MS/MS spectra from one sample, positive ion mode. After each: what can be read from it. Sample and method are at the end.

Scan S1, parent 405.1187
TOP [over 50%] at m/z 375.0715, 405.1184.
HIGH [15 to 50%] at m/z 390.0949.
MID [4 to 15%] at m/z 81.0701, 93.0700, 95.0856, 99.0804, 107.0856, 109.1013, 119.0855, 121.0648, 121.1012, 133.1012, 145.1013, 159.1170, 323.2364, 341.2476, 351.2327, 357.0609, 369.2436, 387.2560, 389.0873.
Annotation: Ion C20H21O9+, likely [M+H]+ of C20H20O9; structure open. Class: Flavonoids. Elutes at 3.6 min.
Fragment ions: 81.0701 C6H9+; 93.0700 C7H9+; 95.0856 C7H11+; 99.0804 C6H11O+; 107.0856 C8H11+; 109.1013 C8H13+; 119.0855 C9H11+; 121.0648 C8H9O+; 145.1013 C11H13+; 159.1170 C12H15+; 357.0609 C18H13O8+ (C2H8O lost); 375.0715 C18H15O9+ (C2H6 lost); 389.0873 C19H17O9+ (CH4 lost); 390.0949 C19H18O9+•; 405.1184 C20H21O9+ precursor

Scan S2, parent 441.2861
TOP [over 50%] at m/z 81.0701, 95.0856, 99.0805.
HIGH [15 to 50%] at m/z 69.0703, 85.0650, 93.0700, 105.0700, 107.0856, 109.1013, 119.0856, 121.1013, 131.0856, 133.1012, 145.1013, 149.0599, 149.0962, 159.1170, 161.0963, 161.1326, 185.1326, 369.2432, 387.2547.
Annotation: Level 4: C24H40O7 | [M+H]+. Elutes at 3.7 min.
Fragment ions: 69.0703 C5H9+; 81.0701 C6H9+; 85.0650 C5H9O+; 93.0700 C7H9+; 95.0856 C7H11+; 99.0805 C6H11O+; 105.0700 C8H9+; 107.0856 C8H11+; 109.1013 C8H13+; 119.0856 C9H11+; 131.0856 C10H11+; 145.1013 C11H13+; 149.0599 C9H9O2+; 149.0962 C10H13O+; 159.1170 C12H15+; 161.0963 C11H13O+; 161.1326 C12H17+; 185.1326 C14H17+; 369.2432 C24H33O3+ (H8O4 lost); 387.2547 C24H35O4+ (3 H2O lost)

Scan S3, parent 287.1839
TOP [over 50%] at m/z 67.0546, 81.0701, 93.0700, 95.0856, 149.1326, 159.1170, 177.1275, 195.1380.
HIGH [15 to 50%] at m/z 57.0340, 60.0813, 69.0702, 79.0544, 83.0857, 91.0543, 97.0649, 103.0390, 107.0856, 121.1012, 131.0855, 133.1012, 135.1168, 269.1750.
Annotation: Ion formula C15H27O5+; adduct and structure open. Elutes at 3.7 min.
Fragment ions: 57.0340 C3H5O+; 67.0546 C5H7+; 69.0702 C5H9+; 79.0544 C6H7+; 81.0701 C6H9+; 83.0857 C6H11+; 91.0543 C7H7+ (C8H20O5 lost); 93.0700 C7H9+ (C8H18O5 lost); 95.0856 C7H11+ (C8H16O5 lost); 97.0649 C6H9O+ (C9H18O4 lost); 103.0390 C4H7O3+ (C11H20O2 lost); 107.0856 C8H11+ (C7H16O5 lost); 131.0855 C10H11+ (C5H16O5 lost); 135.1168 C10H15+ (C5H12O5 lost); 149.1326 C11H17+ (C4H10O5 lost); 159.1170 C12H15+ (C3H12O5 lost); 177.1275 C12H17O+ (C3H10O4 lost); 195.1380 C12H19O2+ (C3H8O3 lost); 269.1750 C15H25O4+ (H2O lost)

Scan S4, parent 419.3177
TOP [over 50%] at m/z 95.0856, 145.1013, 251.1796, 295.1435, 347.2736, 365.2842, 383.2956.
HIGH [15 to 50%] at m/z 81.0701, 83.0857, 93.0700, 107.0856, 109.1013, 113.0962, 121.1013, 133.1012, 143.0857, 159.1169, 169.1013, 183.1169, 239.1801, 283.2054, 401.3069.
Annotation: Ion formula C26H43O4+; adduct and structure open. Class: Steroids and steroid derivatives. Elutes at 3.8 min.
Fragment ions: 81.0701 C6H9+; 83.0857 C6H11+; 93.0700 C7H9+; 95.0856 C7H11+; 107.0856 C8H11+; 109.1013 C8H13+; 113.0962 C7H13O+; 143.0857 C11H11+; 145.1013 C11H13+; 159.1169 C12H15+; 169.1013 C13H13+; 183.1169 C14H15+; 347.2736 C26H35+ (H8O4 lost); 365.2842 C26H37O+ (3 H2O lost); 383.2956 C26H39O2+ (2 H2O lost); 401.3069 C26H41O3+ (H2O lost)

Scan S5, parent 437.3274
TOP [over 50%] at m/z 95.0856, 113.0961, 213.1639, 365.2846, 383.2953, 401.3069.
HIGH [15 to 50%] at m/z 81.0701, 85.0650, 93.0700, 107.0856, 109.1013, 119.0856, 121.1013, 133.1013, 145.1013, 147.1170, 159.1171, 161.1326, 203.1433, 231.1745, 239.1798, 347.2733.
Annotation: Ion C26H45O5+, likely [M+H]+ of C26H44O5; structure open. Class: Steroids and steroid derivatives. Elutes at 3.8 min.
Fragment ions: 81.0701 C6H9+; 85.0650 C5H9O+; 93.0700 C7H9+; 95.0856 C7H11+; 107.0856 C8H11+; 109.1013 C8H13+; 113.0961 C7H13O+; 119.0856 C9H11+; 145.1013 C11H13+; 147.1170 C11H15+; 159.1171 C12H15+; 161.1326 C12H17+; 203.1433 C14H19O+; 213.1639 C16H21+; 231.1745 C16H23O+; 239.1798 C18H23+ (C8H22O5 lost); 347.2733 C26H35+ (H10O5 lost); 365.2846 C26H37O+ (H8O4 lost); 383.2953 C26H39O2+ (3 H2O lost); 401.3069 C26H41O3+ (2 H2O lost)

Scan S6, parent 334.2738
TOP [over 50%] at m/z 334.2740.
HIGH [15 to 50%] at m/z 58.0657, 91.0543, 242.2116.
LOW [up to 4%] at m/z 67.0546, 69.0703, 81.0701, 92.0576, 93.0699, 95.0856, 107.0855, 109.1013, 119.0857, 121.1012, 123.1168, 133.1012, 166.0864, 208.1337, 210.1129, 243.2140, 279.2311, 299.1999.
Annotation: Ion C21H36NO2+, likely [M]+ of C21H36NO2; structure open. Class: Benzene and substituted derivatives. Elutes at 3.9 min.
Chance of each structure for C21H36NO2 [M]+: C[N+](C)(CCCCCCCCCCCC(=O)O)Cc1ccccc1 (in silico) 0.22; other 0.78
Fragment ions: 58.0657 C3H8N+; 91.0543 C7H7+; 242.2116 C14H28NO2+ (C7H8 lost); 334.2740 C21H36NO2+ precursor

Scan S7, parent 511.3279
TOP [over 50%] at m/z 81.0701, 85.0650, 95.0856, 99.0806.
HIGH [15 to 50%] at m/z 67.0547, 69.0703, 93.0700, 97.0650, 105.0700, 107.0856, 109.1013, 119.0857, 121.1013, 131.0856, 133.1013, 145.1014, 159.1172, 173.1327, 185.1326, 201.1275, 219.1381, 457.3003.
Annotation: Ion C28H47O8+, likely [M+H]+ of C28H46O8; structure open. Elutes at 3.9 min.
Fragment ions: 67.0547 C5H7+; 69.0703 C5H9+; 81.0701 C6H9+; 85.0650 C5H9O+; 93.0700 C7H9+; 95.0856 C7H11+; 97.0650 C6H9O+; 99.0806 C6H11O+; 105.0700 C8H9+; 107.0856 C8H11+; 109.1013 C8H13+; 119.0857 C9H11+; 131.0856 C10H11+; 145.1014 C11H13+; 159.1172 C12H15+; 173.1327 C13H17+; 185.1326 C14H17+; 201.1275 C14H17O+; 219.1381 C14H19O2+

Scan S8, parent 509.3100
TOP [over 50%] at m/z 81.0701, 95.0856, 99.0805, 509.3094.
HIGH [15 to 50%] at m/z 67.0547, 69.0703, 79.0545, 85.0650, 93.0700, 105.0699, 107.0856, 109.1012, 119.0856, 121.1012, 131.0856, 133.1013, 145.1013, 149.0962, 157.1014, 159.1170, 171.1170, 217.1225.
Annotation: Ion formula C28H45O8+; adduct and structure open. Elutes at 4.0 min.
Fragment ions: 67.0547 C5H7+; 69.0703 C5H9+; 79.0545 C6H7+; 81.0701 C6H9+; 85.0650 C5H9O+; 93.0700 C7H9+; 95.0856 C7H11+; 99.0805 C6H11O+; 105.0699 C8H9+; 107.0856 C8H11+; 109.1012 C8H13+; 119.0856 C9H11+; 131.0856 C10H11+; 145.1013 C11H13+; 149.0962 C10H13O+; 157.1014 C12H13+; 159.1170 C12H15+; 171.1170 C13H15+; 217.1225 C14H17O2+; 509.3094 C28H45O8+ precursor

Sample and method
Mass spectrometer: Q Exactive
Sample: run type: blank; method: C18 positive ESI, Q Exactive
Title: Amerindians UrbanizationGradient
